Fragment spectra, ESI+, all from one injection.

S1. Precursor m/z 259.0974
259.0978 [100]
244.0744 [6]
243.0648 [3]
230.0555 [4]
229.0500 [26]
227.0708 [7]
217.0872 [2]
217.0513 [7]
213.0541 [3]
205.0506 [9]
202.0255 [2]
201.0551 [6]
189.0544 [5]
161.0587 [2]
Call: C15H15O4+; most likely C15H14O4 as [M+H]+. No structure assigned. Class: Coumarins and derivatives. tR 288 s.
Candidates for C15H14O4 [M+H]+, with the chance of each: Xanthoxyletin, COc1c2c(cc3oc(=O)ccc13)OC(C)(C)C=C2 24%; 5-Methoxyseselin, COc1cc2c(c3oc(=O)ccc13)C=CC(C)(C)O2 7%; something else 69%
Peak assignments: 259.0978 precursor; 243.0648 C14H11O4+ (CH4 lost); 229.0500 C13H9O4+ (C2H6 lost); 227.0708 C14H11O3+ (CH4O lost); 213.0541 C13H9O3+ (C2H6O lost); 201.0551 C12H9O3+ (C3H6O lost); 189.0544 C11H9O3+ (C4H6O lost); 161.0587 C10H9O2+ (C5H6O2 lost)

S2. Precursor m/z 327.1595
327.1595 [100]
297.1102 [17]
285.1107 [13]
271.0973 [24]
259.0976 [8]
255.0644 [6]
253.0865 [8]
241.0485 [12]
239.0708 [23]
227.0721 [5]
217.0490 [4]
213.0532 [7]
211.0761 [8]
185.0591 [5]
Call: C20H23O4+; most likely C20H22O4 as [M+H]+. No structure assigned. tR 299 s.
Candidates for C20H22O4 [M+H]+, with the chance of each: Dentatin, C=CC(C)(C)c1c2c(c(OC)c3ccc(=O)oc13)C=CC(C)(C)O2 29%; C=CC(C)(C)c1c(OC)c2c(c3ccc(=O)oc13)OC(C)(C)C=C2 17%; something else 54%
Peak assignments: 327.1595 precursor; 271.0973 C16H15O4+ (C4H8 lost); 255.0644 C15H11O4+ (C5H12 lost); 253.0865 C16H13O3+ (C4H10O lost); 241.0485 C14H9O4+ (C6H14 lost); 239.0708 C15H11O3+ (C5H12O lost); 217.0490 C12H9O4+; 211.0761 C14H11O2+; 185.0591 C12H9O2+

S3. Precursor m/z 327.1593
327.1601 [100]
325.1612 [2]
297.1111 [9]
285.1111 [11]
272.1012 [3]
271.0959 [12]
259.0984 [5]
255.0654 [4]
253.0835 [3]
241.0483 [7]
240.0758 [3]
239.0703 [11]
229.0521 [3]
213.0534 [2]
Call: C20H23O4+; most likely C20H22O4 as [M+H]+. No structure assigned. tR 304 s.
Candidates for C20H22O4 [M+H]+, with the chance of each: Dentatin, C=CC(C)(C)c1c2c(c(OC)c3ccc(=O)oc13)C=CC(C)(C)O2 29%; C=CC(C)(C)c1c(OC)c2c(c3ccc(=O)oc13)OC(C)(C)C=C2 17%; something else 54%
Peak assignments: 327.1601 precursor; 297.1111 C18H17O4+ (C2H6 lost); 285.1111 C17H17O4+ (C3H6 lost); 271.0959 C16H15O4+ (C4H8 lost); 255.0654 C15H11O4+ (C5H12 lost); 239.0703 C15H11O3+ (C5H12O lost)

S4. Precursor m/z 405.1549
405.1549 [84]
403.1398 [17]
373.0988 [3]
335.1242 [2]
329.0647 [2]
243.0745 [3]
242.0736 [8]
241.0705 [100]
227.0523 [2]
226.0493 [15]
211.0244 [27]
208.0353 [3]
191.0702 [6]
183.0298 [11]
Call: C21H25O8+; most likely C21H24O8 as [M+H]+. No structure assigned. tR 305 s.
Candidates for C21H24O8 [M+H]+, with the chance of each: Citromitin, COc1ccc(C2CC(=O)c3c(OC)c(OC)c(OC)c(OC)c3O2)cc1OC 41%; COc1c(C)cc(C2CC(=O)c3c(OC)c(OC)c(OC)c(OC)c3O2)cc1O 5%; COc1ccc(C=CC(=O)c2c(O)c(OC)c(OC)c(OC)c2OC)cc1OC 5%; something else 49%
Peak assignments: 405.1549 precursor; 241.0705 C11H13O6+; 211.0244 C9H7O6+; 191.0702 C11H11O3+

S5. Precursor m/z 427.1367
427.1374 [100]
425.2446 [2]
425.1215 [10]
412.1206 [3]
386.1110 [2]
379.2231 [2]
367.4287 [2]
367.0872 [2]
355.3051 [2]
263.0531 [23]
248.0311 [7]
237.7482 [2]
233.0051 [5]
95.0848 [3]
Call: Ion formula C21H24NaO8+; adduct and structure open. tR 305 s.
Candidates for C21H24O8 [M+Na]+, with the chance of each: Citromitin, COc1ccc(C2CC(=O)c3c(OC)c(OC)c(OC)c(OC)c3O2)cc1OC 14%; COc1c(C)cc(C2CC(=O)c3c(OC)c(OC)c(OC)c(OC)c3O2)cc1O 5%; COCOc1ccc(C2CC(=O)c3c(OCOC)cc(OCOC)cc3O2)cc1 4%; something else 77%
Peak assignments: 427.1374 precursor; 263.0531 C11H12NaO6+; 248.0311 C12H8O6+•; 233.0051 C9H6NaO6+; 95.0848 C7H11+

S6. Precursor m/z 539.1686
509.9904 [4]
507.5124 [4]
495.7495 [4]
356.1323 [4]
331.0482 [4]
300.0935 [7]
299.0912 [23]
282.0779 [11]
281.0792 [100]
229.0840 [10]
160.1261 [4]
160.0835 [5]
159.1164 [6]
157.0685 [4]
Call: Ion formula C30H28NaO8+; adduct and structure open. tR 308 s.
Peak assignments: 299.0912 C17H15O5+; 281.0792 C15H14NaO4+; 229.0840 C12H14NaO3+; 159.1164 C12H15+

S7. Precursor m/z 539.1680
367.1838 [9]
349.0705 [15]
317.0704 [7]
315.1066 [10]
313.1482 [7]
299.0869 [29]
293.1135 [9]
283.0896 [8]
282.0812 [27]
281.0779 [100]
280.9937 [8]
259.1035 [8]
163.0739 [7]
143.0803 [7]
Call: Ion formula C30H28NaO8+; adduct and structure open. tR 310 s.
Peak assignments: 349.0705 C20H13O6+; 315.1066 C14H19O8+; 281.0779 C15H14NaO4+

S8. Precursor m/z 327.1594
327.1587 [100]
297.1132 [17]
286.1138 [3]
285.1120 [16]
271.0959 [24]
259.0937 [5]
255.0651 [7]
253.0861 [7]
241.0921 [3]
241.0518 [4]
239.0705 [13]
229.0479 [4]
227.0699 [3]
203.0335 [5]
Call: C20H23O4+; most likely C20H22O4 as [M+H]+. No structure assigned. tR 310 s.
Candidates for C20H22O4 [M+H]+, with the chance of each: Dentatin, C=CC(C)(C)c1c2c(c(OC)c3ccc(=O)oc13)C=CC(C)(C)O2 29%; C=CC(C)(C)c1c(OC)c2c(c3ccc(=O)oc13)OC(C)(C)C=C2 17%; something else 54%
Peak assignments: 285.1120 C17H17O4+ (C3H6 lost); 271.0959 C16H15O4+ (C4H8 lost); 255.0651 C15H11O4+ (C5H12 lost); 253.0861 C16H13O3+ (C4H10O lost); 239.0705 C15H11O3+ (C5H12O lost); 227.0699 C14H11O3+; 203.0335 C11H7O4+

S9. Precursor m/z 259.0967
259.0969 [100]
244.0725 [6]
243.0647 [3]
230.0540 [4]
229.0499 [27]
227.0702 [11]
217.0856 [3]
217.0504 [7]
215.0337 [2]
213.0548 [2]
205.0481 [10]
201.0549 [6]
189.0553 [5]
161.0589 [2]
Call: C15H15O4+; most likely C15H14O4 as [M+H]+. No structure assigned. Class: Coumarins and derivatives. tR 323 s.
Candidates for C15H14O4 [M+H]+, with the chance of each: Xanthoxyletin, COc1c2c(cc3oc(=O)ccc13)OC(C)(C)C=C2 24%; 5-Methoxyseselin, COc1cc2c(c3oc(=O)ccc13)C=CC(C)(C)O2 7%; something else 69%
Peak assignments: 259.0969 precursor; 244.0725 C14H12O4+•; 243.0647 C14H11O4+ (CH4 lost); 229.0499 C13H9O4+ (C2H6 lost); 227.0702 C14H11O3+ (CH4O lost); 217.0856 C13H13O3+ (C2H2O lost); 217.0504 C12H9O4+ (C3H6 lost); 215.0337 C12H7O4+ (C3H8 lost); 213.0548 C13H9O3+ (C2H6O lost); 201.0549 C12H9O3+ (C3H6O lost); 189.0553 C11H9O3+ (C4H6O lost); 161.0589 C10H9O2+ (C5H6O2 lost)

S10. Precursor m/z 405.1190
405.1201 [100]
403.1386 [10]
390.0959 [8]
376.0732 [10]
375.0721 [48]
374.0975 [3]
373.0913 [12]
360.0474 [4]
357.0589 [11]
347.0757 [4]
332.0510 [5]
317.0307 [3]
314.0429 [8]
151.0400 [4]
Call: C20H21O9+; most likely C20H20O9 as [M+H]+. No structure assigned. Class: Flavonoids. tR 330 s.
Peak assignments: 405.1201 precursor; 375.0721 C18H15O9+ (C2H6 lost); 373.0913 C19H17O8+ (CH4O lost); 347.0757 C17H15O8+ (C3H6O lost); 314.0429 C16H10O7+•

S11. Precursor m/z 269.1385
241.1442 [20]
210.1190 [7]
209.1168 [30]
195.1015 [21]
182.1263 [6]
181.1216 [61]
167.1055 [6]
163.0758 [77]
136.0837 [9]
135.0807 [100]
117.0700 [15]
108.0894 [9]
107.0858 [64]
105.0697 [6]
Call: Ion formula C14H21O5+; adduct and structure open. tR 332 s.
Peak assignments: 241.1442 C13H21O4+ (CO lost); 209.1168 C12H17O3+ (C2H4O2 lost); 195.1015 C11H15O3+ (C3H6O2 lost); 181.1216 C11H17O2+ (C3H4O3 lost); 163.0758 C10H11O2+; 135.0807 C9H11O+; 117.0700 C9H9+; 107.0858 C8H11+; 105.0697 C8H9+

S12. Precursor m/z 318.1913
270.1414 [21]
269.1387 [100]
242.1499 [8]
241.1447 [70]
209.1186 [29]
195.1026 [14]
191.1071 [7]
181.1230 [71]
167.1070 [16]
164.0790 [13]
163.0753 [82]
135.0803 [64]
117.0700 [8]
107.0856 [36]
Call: C15H28NO6+; most likely C15H24O6 as [M+NH4]+. No structure assigned. tR 332 s.
Peak assignments: 269.1387 C14H21O5+ (CH7NO lost); 191.1071 C12H15O2+; 181.1230 C11H17O2+; 167.1070 C10H15O2+; 163.0753 C10H11O2+; 135.0803 C9H11O+; 117.0700 C9H9+; 107.0856 C8H11+

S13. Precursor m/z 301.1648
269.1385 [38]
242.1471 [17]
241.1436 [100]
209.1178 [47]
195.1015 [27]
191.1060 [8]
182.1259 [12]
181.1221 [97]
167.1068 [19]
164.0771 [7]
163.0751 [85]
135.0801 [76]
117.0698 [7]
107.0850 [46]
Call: C15H25O6+; most likely C15H24O6 as [M+H]+. No structure assigned. tR 334 s.
Peak assignments: 269.1385 C14H21O5+ (CH4O lost); 241.1436 C13H21O4+ (C2H4O2 lost); 209.1178 C12H17O3+ (C3H8O3 lost); 195.1015 C11H15O3+; 191.1060 C12H15O2+; 181.1221 C11H17O2+; 167.1068 C10H15O2+; 163.0751 C10H11O2+; 135.0801 C9H11O+; 117.0698 C9H9+; 107.0850 C8H11+

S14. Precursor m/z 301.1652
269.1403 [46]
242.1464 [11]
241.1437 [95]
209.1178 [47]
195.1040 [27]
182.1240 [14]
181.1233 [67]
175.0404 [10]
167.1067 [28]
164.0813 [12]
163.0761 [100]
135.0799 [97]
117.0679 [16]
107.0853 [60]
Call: C15H25O6+; most likely C15H24O6 as [M+H]+. No structure assigned. tR 335 s.
Peak assignments: 241.1437 C13H21O4+ (C2H4O2 lost); 209.1178 C12H17O3+ (C3H8O3 lost); 167.1067 C10H15O2+; 163.0761 C10H11O2+; 135.0799 C9H11O+; 107.0853 C8H11+

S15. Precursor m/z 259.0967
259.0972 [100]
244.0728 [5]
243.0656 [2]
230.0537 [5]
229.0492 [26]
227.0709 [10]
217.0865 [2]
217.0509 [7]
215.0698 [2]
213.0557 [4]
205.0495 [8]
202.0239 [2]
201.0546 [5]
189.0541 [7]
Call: C15H15O4+; most likely C15H14O4 as [M+H]+. No structure assigned. Class: Coumarins and derivatives. tR 355 s.
Candidates for C15H14O4 [M+H]+, with the chance of each: Xanthoxyletin, COc1c2c(cc3oc(=O)ccc13)OC(C)(C)C=C2 24%; 5-Methoxyseselin, COc1cc2c(c3oc(=O)ccc13)C=CC(C)(C)O2 7%; something else 69%
Peak assignments: 259.0972 precursor; 244.0728 C14H12O4+•; 243.0656 C14H11O4+ (CH4 lost); 229.0492 C13H9O4+ (C2H6 lost); 227.0709 C14H11O3+ (CH4O lost); 217.0865 C13H13O3+ (C2H2O lost); 215.0698 C13H11O3+ (C2H4O lost); 205.0495 C11H9O4+ (C4H6 lost); 201.0546 C12H9O3+ (C3H6O lost); 189.0541 C11H9O3+ (C4H6O lost)

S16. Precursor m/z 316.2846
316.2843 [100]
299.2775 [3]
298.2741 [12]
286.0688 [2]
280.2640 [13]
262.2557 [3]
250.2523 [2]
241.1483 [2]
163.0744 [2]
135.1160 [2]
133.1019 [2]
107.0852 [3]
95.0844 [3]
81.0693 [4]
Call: Ion formula C18H38NO3+; adduct and structure open. tR 356 s.
Peak assignments: 316.2843 precursor; 298.2741 C18H36NO2+ (H2O lost); 280.2640 C18H34NO+ (2 H2O lost); 250.2523 C17H32N+ (CH6O3 lost); 135.1160 C10H15+; 133.1019 C10H13+; 107.0852 C8H11+; 81.0693 C6H9+

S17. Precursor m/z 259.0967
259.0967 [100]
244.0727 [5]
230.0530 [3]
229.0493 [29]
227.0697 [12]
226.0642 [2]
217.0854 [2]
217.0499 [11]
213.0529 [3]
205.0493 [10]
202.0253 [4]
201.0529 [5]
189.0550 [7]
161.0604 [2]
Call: C15H15O4+; most likely C15H14O4 as [M+H]+. No structure assigned. Class: Coumarins and derivatives. tR 356 s.
Candidates for C15H14O4 [M+H]+, with the chance of each: Xanthoxyletin, COc1c2c(cc3oc(=O)ccc13)OC(C)(C)C=C2 24%; 5-Methoxyseselin, COc1cc2c(c3oc(=O)ccc13)C=CC(C)(C)O2 7%; something else 69%
Peak assignments: 259.0967 precursor; 244.0727 C14H12O4+•; 229.0493 C13H9O4+ (C2H6 lost); 227.0697 C14H11O3+ (CH4O lost); 217.0854 C13H13O3+ (C2H2O lost); 217.0499 C12H9O4+ (C3H6 lost); 205.0493 C11H9O4+ (C4H6 lost); 202.0253 C11H6O4+•; 189.0550 C11H9O3+ (C4H6O lost); 161.0604 C10H9O2+ (C5H6O2 lost)

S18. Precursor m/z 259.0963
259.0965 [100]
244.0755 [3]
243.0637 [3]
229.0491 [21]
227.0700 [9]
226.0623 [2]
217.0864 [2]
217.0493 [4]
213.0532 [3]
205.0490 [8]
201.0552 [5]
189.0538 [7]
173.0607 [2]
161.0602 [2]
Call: C15H15O4+; most likely C15H14O4 as [M+H]+. No structure assigned. Class: Coumarins and derivatives. tR 357 s.
Candidates for C15H14O4 [M+H]+, with the chance of each: Xanthoxyletin, COc1c2c(cc3oc(=O)ccc13)OC(C)(C)C=C2 24%; 5-Methoxyseselin, COc1cc2c(c3oc(=O)ccc13)C=CC(C)(C)O2 7%; something else 69%
Peak assignments: 259.0965 precursor; 229.0491 C13H9O4+ (C2H6 lost); 227.0700 C14H11O3+ (CH4O lost); 217.0864 C13H13O3+ (C2H2O lost); 217.0493 C12H9O4+ (C3H6 lost); 205.0490 C11H9O4+ (C4H6 lost); 201.0552 C12H9O3+ (C3H6O lost); 189.0538 C11H9O3+ (C4H6O lost); 161.0602 C10H9O2+ (C5H6O2 lost)

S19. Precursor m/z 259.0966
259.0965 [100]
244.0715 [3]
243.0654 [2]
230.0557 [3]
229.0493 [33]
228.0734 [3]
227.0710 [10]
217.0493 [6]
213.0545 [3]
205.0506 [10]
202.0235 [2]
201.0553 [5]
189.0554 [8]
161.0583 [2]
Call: C15H15O4+; most likely C15H14O4 as [M+H]+. No structure assigned. Class: Coumarins and derivatives. tR 358 s.
Candidates for C15H14O4 [M+H]+, with the chance of each: Xanthoxyletin, COc1c2c(cc3oc(=O)ccc13)OC(C)(C)C=C2 24%; 5-Methoxyseselin, COc1cc2c(c3oc(=O)ccc13)C=CC(C)(C)O2 7%; something else 69%
Peak assignments: 259.0965 precursor; 243.0654 C14H11O4+ (CH4 lost); 229.0493 C13H9O4+ (C2H6 lost); 227.0710 C14H11O3+ (CH4O lost); 217.0493 C12H9O4+ (C3H6 lost); 213.0545 C13H9O3+ (C2H6O lost); 201.0553 C12H9O3+ (C3H6O lost); 189.0554 C11H9O3+ (C4H6O lost)

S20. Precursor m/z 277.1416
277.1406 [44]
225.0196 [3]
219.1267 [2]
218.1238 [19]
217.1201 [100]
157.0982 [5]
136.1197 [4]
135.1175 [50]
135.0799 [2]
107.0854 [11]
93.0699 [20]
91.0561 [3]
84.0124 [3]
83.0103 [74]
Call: C14H22NaO4+; most likely C14H22O4 as [M+Na]+. No structure assigned. tR 363 s.
Candidates for C14H22O4 [M+Na]+, with the chance of each: [(2E)-4-acetyloxy-3,7-dimethylocta-2,6-dienyl] acetate, CC(=O)OCC=C(C)C(CC=C(C)C)OC(C)=O 7%; CC(=O)OCC1=C(C)CC(OC(C)=O)CC1(C)C 5%; [(2E)-4-acetyloxy-2,5,5-trimethylhepta-2,6-dienyl] acetate, C=CC(C)(C)C(C=C(C)COC(C)=O)OC(C)=O 5%; [(2E,6E)-8-acetyloxy-3,7-dimethylocta-2,6-dienyl] acetate, CC(=O)OCC=C(C)CCC=C(C)COC(C)=O 5%; [4-(2-acetyloxypropan-2-yl)cyclohexen-1-yl]methyl acetate, CC(=O)OCC1=CCC(C(C)(C)OC(C)=O)CC1 3%; something else 75%
Peak assignments: 277.1406 precursor; 217.1201 C12H18NaO2+ (C2H4O2 lost); 135.1175 C10H15+; 107.0854 C8H11+; 93.0699 C7H9+; 83.0103 C2H4NaO2+

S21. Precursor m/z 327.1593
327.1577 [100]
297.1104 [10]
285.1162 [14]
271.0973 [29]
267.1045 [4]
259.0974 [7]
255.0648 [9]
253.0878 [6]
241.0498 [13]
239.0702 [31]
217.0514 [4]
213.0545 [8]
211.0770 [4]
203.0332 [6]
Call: C20H23O4+; most likely C20H22O4 as [M+H]+. No structure assigned. tR 375 s.
Candidates for C20H22O4 [M+H]+, with the chance of each: Dentatin, C=CC(C)(C)c1c2c(c(OC)c3ccc(=O)oc13)C=CC(C)(C)O2 29%; C=CC(C)(C)c1c(OC)c2c(c3ccc(=O)oc13)OC(C)(C)C=C2 17%; something else 54%
Peak assignments: 327.1577 precursor; 271.0973 C16H15O4+ (C4H8 lost); 255.0648 C15H11O4+ (C5H12 lost); 241.0498 C14H9O4+ (C6H14 lost); 239.0702 C15H11O3+ (C5H12O lost); 213.0545 C13H9O3+; 203.0332 C11H7O4+

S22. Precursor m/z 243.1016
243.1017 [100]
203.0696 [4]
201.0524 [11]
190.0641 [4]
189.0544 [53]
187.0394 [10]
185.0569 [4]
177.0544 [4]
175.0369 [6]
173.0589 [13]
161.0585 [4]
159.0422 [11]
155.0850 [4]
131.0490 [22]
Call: Ion formula C15H15O3+; adduct and structure open. Class: Coumarins and derivatives. tR 379 s.
Peak assignments: 243.1017 precursor; 203.0696 C12H11O3+ (C3H4 lost); 189.0544 C11H9O3+ (C4H6 lost); 187.0394 C11H7O3+ (C4H8 lost); 177.0544 C10H9O3+ (C5H6 lost); 173.0589 C11H9O2+ (C4H6O lost); 155.0850 C12H11+ (C3H4O3 lost); 131.0490 C9H7O+

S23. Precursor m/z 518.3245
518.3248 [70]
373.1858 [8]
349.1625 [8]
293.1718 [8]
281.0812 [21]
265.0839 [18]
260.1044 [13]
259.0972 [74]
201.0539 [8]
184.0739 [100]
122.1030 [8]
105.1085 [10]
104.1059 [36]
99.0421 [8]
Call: lysophosphatidylcholine; LPC 18:3; C26H48NO7P; [M+H]+. tR 391 s.
Peak assignments: 518.3248 precursor; 265.0839 C10H18O6P+; 260.1044 C11H19NO4P+; 259.0972 C15H15O4+; 201.0539 C12H9O3+; 184.0739 C5H15NO4P+

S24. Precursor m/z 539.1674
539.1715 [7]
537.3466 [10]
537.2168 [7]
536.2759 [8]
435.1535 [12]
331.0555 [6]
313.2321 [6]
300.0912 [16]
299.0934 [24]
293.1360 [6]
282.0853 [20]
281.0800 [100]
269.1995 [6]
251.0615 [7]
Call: Ion formula C30H28NaO8+; adduct and structure open. tR 395 s.
Peak assignments: 539.1715 precursor; 281.0800 C17H13O4+

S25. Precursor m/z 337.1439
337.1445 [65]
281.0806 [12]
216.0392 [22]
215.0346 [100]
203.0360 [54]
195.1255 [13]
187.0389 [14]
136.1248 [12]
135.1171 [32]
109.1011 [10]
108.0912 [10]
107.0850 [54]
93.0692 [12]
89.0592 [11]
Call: Ion formula C21H21O4+; adduct and structure open. tR 400 s.
Peak assignments: 337.1445 precursor; 281.0806 C17H13O4+ (C4H8 lost); 215.0346 C12H7O4+; 187.0389 C11H7O3+; 135.1171 C10H15+; 109.1011 C8H13+; 107.0850 C8H11+; 93.0692 C7H9+

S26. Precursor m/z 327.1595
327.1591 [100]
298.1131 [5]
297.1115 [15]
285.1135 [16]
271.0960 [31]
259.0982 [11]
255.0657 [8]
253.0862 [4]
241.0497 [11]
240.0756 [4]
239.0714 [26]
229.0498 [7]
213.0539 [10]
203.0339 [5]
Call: C20H23O4+; most likely C20H22O4 as [M+H]+. No structure assigned. tR 402 s.
Candidates for C20H22O4 [M+H]+, with the chance of each: Dentatin, C=CC(C)(C)c1c2c(c(OC)c3ccc(=O)oc13)C=CC(C)(C)O2 29%; C=CC(C)(C)c1c(OC)c2c(c3ccc(=O)oc13)OC(C)(C)C=C2 17%; something else 54%
Peak assignments: 327.1591 precursor; 297.1115 C18H17O4+ (C2H6 lost); 271.0960 C16H15O4+ (C4H8 lost); 255.0657 C15H11O4+ (C5H12 lost); 253.0862 C16H13O3+ (C4H10O lost); 241.0497 C14H9O4+ (C6H14 lost); 229.0498 C13H9O4+ (C7H14 lost); 213.0539 C13H9O3+; 203.0339 C11H7O4+

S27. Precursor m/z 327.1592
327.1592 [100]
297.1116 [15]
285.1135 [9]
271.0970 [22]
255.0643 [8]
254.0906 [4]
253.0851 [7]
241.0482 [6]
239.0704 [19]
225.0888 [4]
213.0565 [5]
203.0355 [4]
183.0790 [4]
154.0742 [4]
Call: C20H23O4+; most likely C20H22O4 as [M+H]+. No structure assigned. tR 404 s.
Candidates for C20H22O4 [M+H]+, with the chance of each: Dentatin, C=CC(C)(C)c1c2c(c(OC)c3ccc(=O)oc13)C=CC(C)(C)O2 29%; C=CC(C)(C)c1c(OC)c2c(c3ccc(=O)oc13)OC(C)(C)C=C2 17%; something else 54%
Peak assignments: 327.1592 precursor; 297.1116 C18H17O4+ (C2H6 lost); 271.0970 C16H15O4+ (C4H8 lost); 255.0643 C15H11O4+ (C5H12 lost); 253.0851 C16H13O3+ (C4H10O lost); 239.0704 C15H11O3+ (C5H12O lost)

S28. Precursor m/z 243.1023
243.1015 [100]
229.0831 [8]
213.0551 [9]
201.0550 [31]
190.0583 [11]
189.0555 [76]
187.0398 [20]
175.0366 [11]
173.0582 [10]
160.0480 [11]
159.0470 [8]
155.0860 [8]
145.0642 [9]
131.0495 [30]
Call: Ion formula C15H15O3+; adduct and structure open. Class: Coumarins and derivatives. tR 414 s.
Peak assignments: 243.1015 precursor; 213.0551 C13H9O3+ (C2H6 lost); 201.0550 C12H9O3+ (C3H6 lost); 189.0555 C11H9O3+ (C4H6 lost); 187.0398 C11H7O3+ (C4H8 lost); 155.0860 C12H11+ (C3H4O3 lost); 145.0642 C10H9O+ (C5H6O2 lost); 131.0495 C9H7O+

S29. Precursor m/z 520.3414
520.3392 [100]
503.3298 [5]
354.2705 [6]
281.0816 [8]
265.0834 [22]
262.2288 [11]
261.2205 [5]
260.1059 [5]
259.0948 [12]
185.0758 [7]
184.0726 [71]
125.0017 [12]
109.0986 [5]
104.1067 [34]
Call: Fragments are those of a lysophosphatidylcholine. Mass fits LPC 18:2, C26H50NO7P, as [M+H]+. tR 418 s.
Peak assignments: 520.3392 precursor; 265.0834 C10H18O6P+; 261.2205 C18H29O+; 259.0948 C8H20O7P+; 184.0726 C5H15NO4P+; 104.1067 C5H14NO+

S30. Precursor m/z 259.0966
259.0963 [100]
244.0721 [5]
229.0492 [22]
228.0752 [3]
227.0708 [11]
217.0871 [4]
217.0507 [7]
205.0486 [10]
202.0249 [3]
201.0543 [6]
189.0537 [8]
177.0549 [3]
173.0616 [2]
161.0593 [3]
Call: Ion formula C15H15O4+; adduct and structure open. Class: Coumarins and derivatives. May be an in-source fragment. tR 420 s.
Peak assignments: 259.0963 precursor; 244.0721 C14H12O4+•; 229.0492 C13H9O4+ (C2H6 lost); 227.0708 C14H11O3+ (CH4O lost); 205.0486 C11H9O4+ (C4H6 lost); 201.0543 C12H9O3+ (C3H6O lost); 189.0537 C11H9O3+ (C4H6O lost); 177.0549 C10H9O3+ (C5H6O lost); 161.0593 C10H9O2+ (C5H6O2 lost)

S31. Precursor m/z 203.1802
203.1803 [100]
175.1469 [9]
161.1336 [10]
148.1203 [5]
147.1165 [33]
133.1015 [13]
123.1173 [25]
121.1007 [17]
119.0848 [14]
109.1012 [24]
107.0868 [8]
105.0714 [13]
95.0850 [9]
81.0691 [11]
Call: Ion formula C15H23+; adduct and structure open. tR 422 s.
Peak assignments: 203.1803 precursor; 147.1165 C11H15+ (C4H8 lost); 133.1015 C10H13+ (C5H10 lost); 123.1173 C9H15+ (C6H8 lost); 121.1007 C9H13+ (C6H10 lost); 119.0848 C9H11+ (C6H12 lost); 109.1012 C8H13+ (C7H10 lost); 95.0850 C7H11+; 81.0691 C6H9+

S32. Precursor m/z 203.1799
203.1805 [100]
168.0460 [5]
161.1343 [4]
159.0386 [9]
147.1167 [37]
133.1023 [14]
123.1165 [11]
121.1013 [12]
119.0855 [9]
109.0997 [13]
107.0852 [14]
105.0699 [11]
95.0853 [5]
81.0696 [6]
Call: Ion formula C15H23+; adduct and structure open. tR 423 s.
Peak assignments: 203.1805 precursor; 147.1167 C11H15+ (C4H8 lost); 123.1165 C9H15+ (C6H8 lost); 121.1013 C9H13+ (C6H10 lost); 119.0855 C9H11+ (C6H12 lost); 107.0852 C8H11+ (C7H12 lost); 105.0699 C8H9+ (C7H14 lost); 95.0853 C7H11+; 81.0696 C6H9+

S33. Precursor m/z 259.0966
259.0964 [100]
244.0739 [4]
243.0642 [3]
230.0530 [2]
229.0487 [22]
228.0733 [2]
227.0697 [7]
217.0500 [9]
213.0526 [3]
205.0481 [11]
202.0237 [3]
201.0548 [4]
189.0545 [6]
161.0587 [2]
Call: C15H15O4+; most likely C15H14O4 as [M+H]+. No structure assigned. Class: Coumarins and derivatives. tR 424 s.
Candidates for C15H14O4 [M+H]+, with the chance of each: Xanthoxyletin, COc1c2c(cc3oc(=O)ccc13)OC(C)(C)C=C2 24%; 5-Methoxyseselin, COc1cc2c(c3oc(=O)ccc13)C=CC(C)(C)O2 7%; something else 69%
Peak assignments: 259.0964 precursor; 243.0642 C14H11O4+ (CH4 lost); 229.0487 C13H9O4+ (C2H6 lost); 227.0697 C14H11O3+ (CH4O lost); 217.0500 C12H9O4+ (C3H6 lost); 201.0548 C12H9O3+ (C3H6O lost); 189.0545 C11H9O3+ (C4H6O lost); 161.0587 C10H9O2+ (C5H6O2 lost)

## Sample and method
Source: Citrus sinensis
Instrument: maXis 4G
Preparation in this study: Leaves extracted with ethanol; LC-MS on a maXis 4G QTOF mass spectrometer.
Method: maXis 4G LC-MS
Material: leaf
Extract: ethanol
Title: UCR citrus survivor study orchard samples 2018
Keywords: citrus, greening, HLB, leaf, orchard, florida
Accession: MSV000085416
